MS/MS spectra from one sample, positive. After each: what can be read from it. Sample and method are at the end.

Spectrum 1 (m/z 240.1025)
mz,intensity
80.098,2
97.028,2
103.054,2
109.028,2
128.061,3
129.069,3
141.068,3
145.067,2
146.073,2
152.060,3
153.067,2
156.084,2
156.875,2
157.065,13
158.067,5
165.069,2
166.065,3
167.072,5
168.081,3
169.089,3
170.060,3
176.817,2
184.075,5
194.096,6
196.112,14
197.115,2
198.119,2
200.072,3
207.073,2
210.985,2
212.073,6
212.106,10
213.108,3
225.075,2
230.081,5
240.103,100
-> Formula only (level 4): C15H13NO2, [M+H]+. Observed at 0.6 min.
Annotated peaks: m/z 97.028 C5H5O2+; m/z 103.054 C8H7+; m/z 109.028 C6H5O2+; m/z 129.069 C10H9+; m/z 157.065 C11H9O+ (C4H5NO lost); m/z 165.069 C13H9+ (C2H5NO2 lost); m/z 166.065 C12H8N+ (C3H6O2 lost); m/z 168.081 C12H10N+ (C3H4O2 lost); m/z 170.060 C11H8NO+ (C4H6O lost); m/z 184.075 C12H10NO+ (C3H4O lost); m/z 194.096 C14H12N+ (CH2O2 lost); m/z 196.112 C14H14N+ (CO2 lost); m/z 200.072 C12H10NO2+ (C3H4 lost); m/z 212.073 C13H10NO2+ (C2H4 lost); m/z 212.106 C14H14NO+ (CO lost); m/z 240.103 C15H14NO2+ precursor

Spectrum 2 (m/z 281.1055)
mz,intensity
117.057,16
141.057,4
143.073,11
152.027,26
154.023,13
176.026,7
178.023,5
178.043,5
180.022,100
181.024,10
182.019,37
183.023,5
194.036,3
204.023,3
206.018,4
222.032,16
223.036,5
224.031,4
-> Composition C14H18ClN2O2+; not identified further. Likely class: Carboxylic acids and derivatives. Estimated probability 0.94. Observed at 3.2 min.
Annotated peaks: m/z 152.027 C8H7ClN+; m/z 176.026 C10H7ClN+; m/z 178.043 C10H9ClN+; m/z 180.022 C9H7ClNO+; m/z 222.032 C11H9ClNO2+ (C3H9N lost)

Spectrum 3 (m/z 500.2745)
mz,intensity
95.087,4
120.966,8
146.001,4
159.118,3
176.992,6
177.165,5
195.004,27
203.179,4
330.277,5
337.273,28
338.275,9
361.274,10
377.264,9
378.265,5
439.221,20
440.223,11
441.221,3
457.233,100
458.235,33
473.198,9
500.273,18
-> Likely formula C23H44NO7P ([M+Na]+, ion C23H44NNaO7P+). Likely class: Glycerophospholipids. Estimated probability 0.96. Observed at 6.3 min.
Annotated peaks: m/z 176.992 C3H7NaO5P+; m/z 177.165 C13H21+; m/z 361.274 C21H38NaO3+; m/z 377.264 C21H38NaO4+; m/z 439.221 C21H37NaO6P+ (C2H7NO lost); m/z 440.223 C20H36NNaO6P+ (C3H8O lost); m/z 457.233 C21H39NaO7P+ (C2H5N lost); m/z 500.273 C23H44NNaO7P+ precursor

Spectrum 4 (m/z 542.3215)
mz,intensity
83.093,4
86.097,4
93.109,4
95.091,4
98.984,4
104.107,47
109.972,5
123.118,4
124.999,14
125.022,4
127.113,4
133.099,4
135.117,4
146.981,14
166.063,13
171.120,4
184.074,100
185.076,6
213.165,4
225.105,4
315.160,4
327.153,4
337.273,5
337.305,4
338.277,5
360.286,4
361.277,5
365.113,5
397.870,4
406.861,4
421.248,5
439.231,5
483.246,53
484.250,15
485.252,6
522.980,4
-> Composition C26H50NNaO7P+; not identified further. Likely class: Glycerophospholipids. Estimated probability 0.97. Observed at 6.4 min.
Annotated peaks: m/z 104.107 C5H14NO+; m/z 125.022 C4H6NaO3+; m/z 135.117 C10H15+; m/z 146.981 C2H5NaO4P+; m/z 213.165 C16H21+; m/z 361.277 C23H37O3+; m/z 483.246 C23H41NaO7P+ (C3H9N lost)

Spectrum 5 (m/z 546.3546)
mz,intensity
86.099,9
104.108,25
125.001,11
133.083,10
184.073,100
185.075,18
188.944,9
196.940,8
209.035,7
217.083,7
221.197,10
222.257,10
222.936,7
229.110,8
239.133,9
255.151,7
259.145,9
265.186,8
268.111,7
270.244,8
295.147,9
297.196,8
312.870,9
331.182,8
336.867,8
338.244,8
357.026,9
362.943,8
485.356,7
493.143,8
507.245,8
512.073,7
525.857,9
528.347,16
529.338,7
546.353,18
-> Fragments are those of a lysophosphatidylcholine. Mass fits LPC 20:3, C28H52NO7P, as [M+H]+. Observed at 6.6 min.
Annotated peaks: m/z 104.108 C5H14NO+; m/z 125.001 C2H6O4P+; m/z 184.073 C5H15NO4P+; m/z 209.035 C10H10O3P+; m/z 217.083 C6H18O6P+; m/z 259.145 C13H24O3P+; m/z 270.244 C16H32NO2+; m/z 338.244 C16H37NO4P+; m/z 528.347 C28H51NO6P+ (H2O lost); m/z 546.353 C28H53NO7P+ precursor

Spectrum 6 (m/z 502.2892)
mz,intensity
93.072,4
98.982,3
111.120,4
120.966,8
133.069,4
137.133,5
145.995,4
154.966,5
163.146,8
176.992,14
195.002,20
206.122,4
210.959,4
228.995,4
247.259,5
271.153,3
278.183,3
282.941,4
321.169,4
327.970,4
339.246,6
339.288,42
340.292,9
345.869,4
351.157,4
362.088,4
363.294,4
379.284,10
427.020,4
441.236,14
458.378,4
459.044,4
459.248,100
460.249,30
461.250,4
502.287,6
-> C23H46NO7P, [M+Na]+: LPE 18:1 or an isomer (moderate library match). Double-bond position and branching are not determined. Class: lysophosphatidylethanolamine. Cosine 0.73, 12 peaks. Observed at 6.7 min.
Annotated peaks: m/z 176.992 C3H7NaO5P+; m/z 379.284 C21H40NaO4+; m/z 441.236 C21H39NaO6P+ (C2H7NO lost); m/z 459.248 C21H41NaO7P+ (C2H5N lost); m/z 502.287 C23H46NNaO7P+ precursor

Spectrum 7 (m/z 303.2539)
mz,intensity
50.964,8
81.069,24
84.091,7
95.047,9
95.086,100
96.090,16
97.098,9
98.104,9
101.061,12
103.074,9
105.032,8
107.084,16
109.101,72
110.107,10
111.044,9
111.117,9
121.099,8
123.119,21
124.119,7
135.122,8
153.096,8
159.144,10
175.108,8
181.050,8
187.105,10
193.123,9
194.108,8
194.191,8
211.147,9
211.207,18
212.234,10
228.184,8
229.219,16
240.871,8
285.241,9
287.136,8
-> Composition C17H35O4+; not identified further. Estimated probability 0.97. Observed at 7.4 min.
Annotated peaks: m/z 81.069 C6H9+; m/z 95.086 C7H11+; m/z 101.061 C5H9O2+; m/z 109.101 C8H13+; m/z 111.044 C6H7O2+; m/z 111.117 C8H15+; m/z 211.207 C14H27O+ (C3H8O3 lost); m/z 229.219 C14H29O2+ (C3H6O2 lost); m/z 285.241 C17H33O3+ (H2O lost)

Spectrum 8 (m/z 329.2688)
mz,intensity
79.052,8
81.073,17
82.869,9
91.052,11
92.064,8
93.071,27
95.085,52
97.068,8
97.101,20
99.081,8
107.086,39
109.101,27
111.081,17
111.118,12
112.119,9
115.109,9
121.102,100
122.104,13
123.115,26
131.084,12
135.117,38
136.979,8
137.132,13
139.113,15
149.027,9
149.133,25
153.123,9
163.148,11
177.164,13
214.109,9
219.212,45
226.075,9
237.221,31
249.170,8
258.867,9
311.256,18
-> Likely formula C19H36O4 ([M+H]+, ion C19H37O4+). Likely class: Glycerolipids. Estimated probability 0.95. Observed at 7.5 min.
Annotated peaks: m/z 93.071 C7H9+; m/z 95.085 C7H11+; m/z 97.101 C7H13+; m/z 99.081 C6H11O+; m/z 107.086 C8H11+; m/z 109.101 C8H13+; m/z 111.081 C7H11O+; m/z 111.118 C8H15+; m/z 121.102 C9H13+; m/z 135.117 C10H15+; m/z 137.132 C10H17+; m/z 139.113 C9H15O+; m/z 149.133 C11H17+; m/z 163.148 C12H19+; m/z 177.164 C13H21+; m/z 219.212 C16H27+; m/z 237.221 C16H29O+ (C3H8O3 lost); m/z 311.256 C19H35O3+ (H2O lost)

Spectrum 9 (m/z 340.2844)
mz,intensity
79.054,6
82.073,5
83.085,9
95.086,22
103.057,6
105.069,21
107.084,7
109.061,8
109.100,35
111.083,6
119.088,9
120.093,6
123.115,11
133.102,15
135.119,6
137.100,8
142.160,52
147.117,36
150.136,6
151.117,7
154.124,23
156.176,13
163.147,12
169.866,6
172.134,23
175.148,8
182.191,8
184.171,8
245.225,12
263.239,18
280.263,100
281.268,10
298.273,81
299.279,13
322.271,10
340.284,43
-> Composition C20H38NO3+; not identified further. Estimated probability 0.99. Observed at 7.6 min.
Annotated peaks: m/z 79.054 C6H7+; m/z 83.085 C6H11+; m/z 95.086 C7H11+; m/z 105.069 C8H9+; m/z 107.084 C8H11+; m/z 109.100 C8H13+; m/z 133.102 C10H13+; m/z 142.160 C9H20N+; m/z 147.117 C11H15+; m/z 154.124 C9H16NO+; m/z 156.176 C10H22N+; m/z 163.147 C12H19+; m/z 172.134 C9H18NO2+; m/z 175.148 C13H19+; m/z 182.191 C12H24N+; m/z 184.171 C11H22NO+; m/z 245.225 C18H29+ (C2H9NO3 lost); m/z 263.239 C18H31O+ (C2H7NO2 lost); m/z 280.263 C18H34NO+ (C2H4O2 lost); m/z 298.273 C18H36NO2+ (C2H2O lost); m/z 340.284 C20H38NO3+ precursor

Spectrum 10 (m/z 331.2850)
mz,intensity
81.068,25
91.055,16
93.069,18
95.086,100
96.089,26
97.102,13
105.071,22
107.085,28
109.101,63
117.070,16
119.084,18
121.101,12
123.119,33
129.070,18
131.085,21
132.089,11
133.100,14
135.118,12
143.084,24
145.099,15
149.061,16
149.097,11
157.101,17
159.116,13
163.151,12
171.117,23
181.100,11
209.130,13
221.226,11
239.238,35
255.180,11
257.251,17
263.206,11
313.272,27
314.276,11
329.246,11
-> Likely formula C19H38O4 ([M+H]+, ion C19H39O4+). Estimated probability 1.00. Observed at 8.1 min.
Annotated peaks: m/z 91.055 C7H7+; m/z 93.069 C7H9+; m/z 95.086 C7H11+; m/z 97.102 C7H13+; m/z 105.071 C8H9+; m/z 107.085 C8H11+; m/z 109.101 C8H13+; m/z 117.070 C9H9+; m/z 119.084 C9H11+; m/z 121.101 C9H13+; m/z 131.085 C10H11+; m/z 133.100 C10H13+; m/z 135.118 C10H15+; m/z 149.097 C10H13O+; m/z 159.116 C12H15+; m/z 221.226 C16H29+; m/z 239.238 C16H31O+ (C3H8O3 lost); m/z 313.272 C19H37O3+ (H2O lost)

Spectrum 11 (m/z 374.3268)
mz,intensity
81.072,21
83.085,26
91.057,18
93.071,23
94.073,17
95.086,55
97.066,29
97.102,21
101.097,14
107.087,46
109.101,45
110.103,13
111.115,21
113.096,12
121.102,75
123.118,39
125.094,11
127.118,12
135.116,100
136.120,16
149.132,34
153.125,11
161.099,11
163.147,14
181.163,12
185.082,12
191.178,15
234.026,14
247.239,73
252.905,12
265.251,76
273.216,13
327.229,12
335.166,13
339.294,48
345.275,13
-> Tentative: MG 18:1 (C21H40O4, [M+NH4]+). Class: monoacylglycerol. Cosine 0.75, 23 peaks. Observed at 8.3 min.
Annotated peaks: m/z 83.085 C6H11+; m/z 93.071 C7H9+; m/z 95.086 C7H11+; m/z 97.066 C6H9O+; m/z 97.102 C7H13+; m/z 107.087 C8H11+; m/z 109.101 C8H13+; m/z 113.096 C7H13O+; m/z 121.102 C9H13+; m/z 123.118 C9H15+; m/z 135.116 C10H15+; m/z 149.132 C11H17+; m/z 163.147 C12H19+; m/z 191.178 C14H23+; m/z 265.251 C18H33O+

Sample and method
Organism: Homo sapiens
Mass spectrometer: maXis
Run details: method: RPLC positive mode, maXis impact HD; material: breast milk
Study: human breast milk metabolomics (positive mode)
